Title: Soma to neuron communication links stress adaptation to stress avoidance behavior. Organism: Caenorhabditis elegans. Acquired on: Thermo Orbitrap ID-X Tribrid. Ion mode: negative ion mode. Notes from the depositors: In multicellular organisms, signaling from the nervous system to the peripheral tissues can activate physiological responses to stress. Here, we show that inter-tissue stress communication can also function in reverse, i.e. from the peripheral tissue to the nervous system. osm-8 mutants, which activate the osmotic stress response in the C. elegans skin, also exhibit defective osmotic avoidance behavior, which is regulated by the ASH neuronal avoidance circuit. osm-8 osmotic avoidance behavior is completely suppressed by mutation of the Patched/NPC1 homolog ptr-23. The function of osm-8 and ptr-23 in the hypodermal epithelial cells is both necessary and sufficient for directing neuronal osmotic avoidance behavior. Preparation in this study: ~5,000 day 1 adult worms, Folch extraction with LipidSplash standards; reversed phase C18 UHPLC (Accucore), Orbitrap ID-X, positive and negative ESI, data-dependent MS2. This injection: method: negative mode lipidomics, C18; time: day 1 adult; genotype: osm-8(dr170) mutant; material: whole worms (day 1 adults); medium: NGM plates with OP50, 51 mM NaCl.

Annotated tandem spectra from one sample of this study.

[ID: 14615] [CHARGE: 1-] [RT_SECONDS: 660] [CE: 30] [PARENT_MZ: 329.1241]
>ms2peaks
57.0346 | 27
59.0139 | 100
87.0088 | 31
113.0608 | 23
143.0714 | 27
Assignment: Composition C15H21O8-; not identified further. Confidence 0.98.
Assigned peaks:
57.0346 = C3H5O-
59.0139 = C2H3O2-
87.0088 = C3H3O3-
113.0608 = C6H9O2-
143.0714 = C7H11O3-

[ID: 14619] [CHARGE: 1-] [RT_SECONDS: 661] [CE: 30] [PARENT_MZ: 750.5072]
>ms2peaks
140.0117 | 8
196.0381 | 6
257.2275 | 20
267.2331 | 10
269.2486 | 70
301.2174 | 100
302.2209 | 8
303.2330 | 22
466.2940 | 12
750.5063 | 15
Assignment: [M-H]- of PE 17:0_20:5, C42H74NO8P (rule-based lipid annotation). Double-bond positions are not determined.
Assigned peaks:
140.0117 = C2H7NO4P-
196.0381 = C5H11NO5P-
257.2275 = C19H29-
267.2331 = C17H31O2-
269.2486 = C17H33O2-
301.2174 = C20H29O2-
303.2330 = C20H31O2-
466.2940 = C22H45NO7P-
750.5063 = precursor

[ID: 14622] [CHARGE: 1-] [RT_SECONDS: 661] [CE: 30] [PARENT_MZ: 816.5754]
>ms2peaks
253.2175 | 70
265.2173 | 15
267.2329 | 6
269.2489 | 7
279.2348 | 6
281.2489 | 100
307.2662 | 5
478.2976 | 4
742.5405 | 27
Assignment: Lipid: PC 16:1_18:1 (C42H80NO8P, [M+CH3COO]-).
Assigned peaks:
253.2175 = C16H29O2-
265.2173 = C17H29O2-
267.2329 = C17H31O2-
269.2489 = C17H33O2-
281.2489 = C18H33O2-
742.5405 = C41H77NO8P-

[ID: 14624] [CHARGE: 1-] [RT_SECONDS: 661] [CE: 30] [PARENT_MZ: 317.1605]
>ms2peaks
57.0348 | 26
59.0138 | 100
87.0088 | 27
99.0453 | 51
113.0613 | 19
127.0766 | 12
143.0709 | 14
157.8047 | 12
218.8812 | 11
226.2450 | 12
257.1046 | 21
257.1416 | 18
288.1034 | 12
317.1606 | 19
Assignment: Composition C15H25O7-; not identified further. Confidence 0.97.
Assigned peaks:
57.0348 = C3H5O-
59.0138 = C2H3O2-
87.0088 = C3H3O3-
99.0453 = C5H7O2-
113.0613 = C6H9O2-
127.0766 = C7H11O2-
143.0709 = C7H11O3-
317.1606 = precursor

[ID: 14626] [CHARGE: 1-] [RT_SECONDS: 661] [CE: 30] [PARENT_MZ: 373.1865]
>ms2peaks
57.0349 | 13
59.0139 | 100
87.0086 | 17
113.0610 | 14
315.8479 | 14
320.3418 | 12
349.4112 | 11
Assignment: Composition C18H29O8-; not identified further. Confidence 0.98.
Assigned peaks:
57.0349 = C3H5O-
59.0139 = C2H3O2-
87.0086 = C3H3O3-
113.0610 = C6H9O2-

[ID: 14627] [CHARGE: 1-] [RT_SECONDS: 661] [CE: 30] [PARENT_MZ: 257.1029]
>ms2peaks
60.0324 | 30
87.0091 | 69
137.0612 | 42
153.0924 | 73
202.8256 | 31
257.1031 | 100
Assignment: Composition C12H17O6-; not identified further. Confidence 0.94.
Assigned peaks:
87.0091 = C3H3O3-
137.0612 = C8H9O2-
153.0924 = C9H13O2-
257.1031 = precursor

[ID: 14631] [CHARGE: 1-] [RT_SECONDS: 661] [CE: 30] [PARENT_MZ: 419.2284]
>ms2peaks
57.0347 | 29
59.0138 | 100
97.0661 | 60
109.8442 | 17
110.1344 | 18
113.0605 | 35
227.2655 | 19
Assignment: Composition C20H35O9-; not identified further. Confidence 0.94.
Assigned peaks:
57.0347 = C3H5O-
59.0138 = C2H3O2-
97.0661 = C6H9O-
113.0605 = C6H9O2-

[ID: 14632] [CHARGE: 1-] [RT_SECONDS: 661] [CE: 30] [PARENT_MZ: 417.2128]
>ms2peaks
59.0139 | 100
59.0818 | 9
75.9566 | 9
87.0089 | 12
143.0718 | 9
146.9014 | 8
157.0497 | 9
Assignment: Composition C20H33O9-; not identified further. Confidence 0.97.
Assigned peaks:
59.0139 = C2H3O2-
87.0089 = C3H3O3-
143.0718 = C7H11O3-
157.0497 = C7H9O4-

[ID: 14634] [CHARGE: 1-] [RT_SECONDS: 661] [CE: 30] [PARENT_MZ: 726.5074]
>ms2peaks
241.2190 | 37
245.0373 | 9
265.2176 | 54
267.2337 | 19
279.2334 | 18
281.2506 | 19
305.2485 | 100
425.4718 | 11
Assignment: Tentative composition C40H73NO8P-.
Assigned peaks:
245.0373 = C13H10O3P-
265.2176 = C17H29O2-
267.2337 = C17H31O2-
279.2334 = C18H31O2-
305.2485 = C20H33O2-
425.4718 = C29H61O-

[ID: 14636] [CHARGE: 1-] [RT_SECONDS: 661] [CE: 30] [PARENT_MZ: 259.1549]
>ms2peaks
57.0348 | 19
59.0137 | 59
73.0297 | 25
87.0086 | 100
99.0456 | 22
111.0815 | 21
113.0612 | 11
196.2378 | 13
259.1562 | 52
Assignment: Composition C13H23O5-; not identified further. Confidence 1.00.
Assigned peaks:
57.0348 = C3H5O-
59.0137 = C2H3O2-
73.0297 = C3H5O2-
87.0086 = C3H3O3-
99.0456 = C5H7O2-
111.0815 = C7H11O-
113.0612 = C6H9O2-
259.1562 = precursor

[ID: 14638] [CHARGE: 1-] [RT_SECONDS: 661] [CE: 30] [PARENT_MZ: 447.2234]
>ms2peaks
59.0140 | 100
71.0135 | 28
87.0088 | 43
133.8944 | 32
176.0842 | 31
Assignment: Composition C21H35O10-; not identified further. Likely class: Prenol lipids. Confidence 0.98.
Assigned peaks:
59.0140 = C2H3O2-
71.0135 = C3H3O2-
87.0088 = C3H3O3-
176.0842 = C11H12O2-•

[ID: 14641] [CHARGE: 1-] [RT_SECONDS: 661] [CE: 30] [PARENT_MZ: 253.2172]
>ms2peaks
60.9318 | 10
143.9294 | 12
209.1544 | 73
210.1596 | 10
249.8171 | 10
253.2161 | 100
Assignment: Composition C16H29O2-; not identified further. May be an in-source fragment. Confidence 0.97.
Assigned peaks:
209.1544 = C13H21O2-
253.2161 = precursor

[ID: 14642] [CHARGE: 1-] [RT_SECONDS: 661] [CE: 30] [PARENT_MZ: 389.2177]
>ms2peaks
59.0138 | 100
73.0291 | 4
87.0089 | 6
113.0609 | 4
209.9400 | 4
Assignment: Composition C19H33O8-; not identified further. Confidence 0.95.
Assigned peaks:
59.0138 = C2H3O2-
73.0291 = C3H5O2-
87.0089 = C3H3O3-
113.0609 = C6H9O2-

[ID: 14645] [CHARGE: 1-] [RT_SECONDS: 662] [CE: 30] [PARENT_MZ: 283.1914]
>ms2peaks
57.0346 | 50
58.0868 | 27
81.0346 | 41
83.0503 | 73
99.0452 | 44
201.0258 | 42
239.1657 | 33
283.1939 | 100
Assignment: Composition C16H27O4-; not identified further. Confidence 0.99.
Assigned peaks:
57.0346 = C3H5O-
81.0346 = C5H5O-
83.0503 = C5H7O-
99.0452 = C5H7O2-
239.1657 = C14H23O3-
283.1939 = precursor

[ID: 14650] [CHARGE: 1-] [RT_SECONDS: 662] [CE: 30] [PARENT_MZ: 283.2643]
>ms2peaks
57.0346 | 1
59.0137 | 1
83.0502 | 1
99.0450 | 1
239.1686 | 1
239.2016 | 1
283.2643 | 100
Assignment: Composition C18H35O2-; not identified further. Likely class: Fatty Acyls. May be an in-source fragment. Confidence 1.00.
Assigned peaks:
57.0346 = C3H5O-
59.0137 = C2H3O2-
83.0502 = C5H7O-
99.0450 = C5H7O2-
239.2016 = C15H27O2-
283.2643 = precursor

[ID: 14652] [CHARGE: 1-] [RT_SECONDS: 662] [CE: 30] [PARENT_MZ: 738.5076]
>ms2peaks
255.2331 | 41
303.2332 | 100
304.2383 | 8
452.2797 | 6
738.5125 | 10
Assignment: [M-H]- of PE 16:0_20:4, C41H74NO8P (rule-based lipid annotation). Chain lengths come from the fragments; sn-positions and double-bond positions are open.
Assigned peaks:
255.2331 = C16H31O2-
303.2332 = C20H31O2-
452.2797 = C21H43NO7P-
738.5125 = precursor

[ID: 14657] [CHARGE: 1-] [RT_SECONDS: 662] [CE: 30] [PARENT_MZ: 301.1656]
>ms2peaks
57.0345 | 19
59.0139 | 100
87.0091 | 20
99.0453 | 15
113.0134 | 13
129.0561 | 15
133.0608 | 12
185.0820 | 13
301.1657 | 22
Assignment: Composition C15H25O6-; not identified further. Confidence 1.00.
Assigned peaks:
57.0345 = C3H5O-
59.0139 = C2H3O2-
87.0091 = C3H3O3-
99.0453 = C5H7O2-
129.0561 = C6H9O3-
185.0820 = C9H13O4-
301.1657 = precursor

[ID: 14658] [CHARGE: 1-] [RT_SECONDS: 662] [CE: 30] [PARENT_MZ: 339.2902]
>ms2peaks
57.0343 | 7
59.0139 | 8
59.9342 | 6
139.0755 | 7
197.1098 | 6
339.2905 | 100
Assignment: Composition C21H39O3-; not identified further. Confidence 0.98.
Assigned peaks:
57.0343 = C3H5O-
59.0139 = C2H3O2-
139.0755 = C8H11O2-
339.2905 = precursor

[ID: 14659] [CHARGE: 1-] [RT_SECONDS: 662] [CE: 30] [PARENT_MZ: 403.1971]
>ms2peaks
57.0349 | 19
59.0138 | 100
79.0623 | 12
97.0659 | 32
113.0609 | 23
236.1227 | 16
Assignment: Composition C19H31O9-; not identified further. Confidence 0.99.
Assigned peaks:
57.0349 = C3H5O-
59.0138 = C2H3O2-
97.0659 = C6H9O-
113.0609 = C6H9O2-

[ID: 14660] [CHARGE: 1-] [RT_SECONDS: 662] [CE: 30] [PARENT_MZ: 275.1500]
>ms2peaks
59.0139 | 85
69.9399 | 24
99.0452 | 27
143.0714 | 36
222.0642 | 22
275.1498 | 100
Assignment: Composition C13H23O6-; not identified further. Confidence 0.93.
Assigned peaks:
59.0139 = C2H3O2-
99.0452 = C5H7O2-
143.0714 = C7H11O3-
275.1498 = precursor

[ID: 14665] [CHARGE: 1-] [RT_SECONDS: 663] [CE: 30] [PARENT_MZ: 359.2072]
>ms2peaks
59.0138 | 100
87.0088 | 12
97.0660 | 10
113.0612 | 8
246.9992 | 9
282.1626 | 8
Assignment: Composition C18H31O7-; not identified further. Confidence 0.98.
Assigned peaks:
59.0138 = C2H3O2-
87.0088 = C3H3O3-
97.0660 = C6H9O-
113.0612 = C6H9O2-

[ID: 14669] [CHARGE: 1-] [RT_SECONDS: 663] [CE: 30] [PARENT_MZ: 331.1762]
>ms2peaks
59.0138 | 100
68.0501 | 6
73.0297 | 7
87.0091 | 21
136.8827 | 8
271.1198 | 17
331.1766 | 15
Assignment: Composition C16H27O7-; not identified further. Confidence 0.98.
Assigned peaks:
59.0138 = C2H3O2-
73.0297 = C3H5O2-
87.0091 = C3H3O3-
331.1766 = precursor
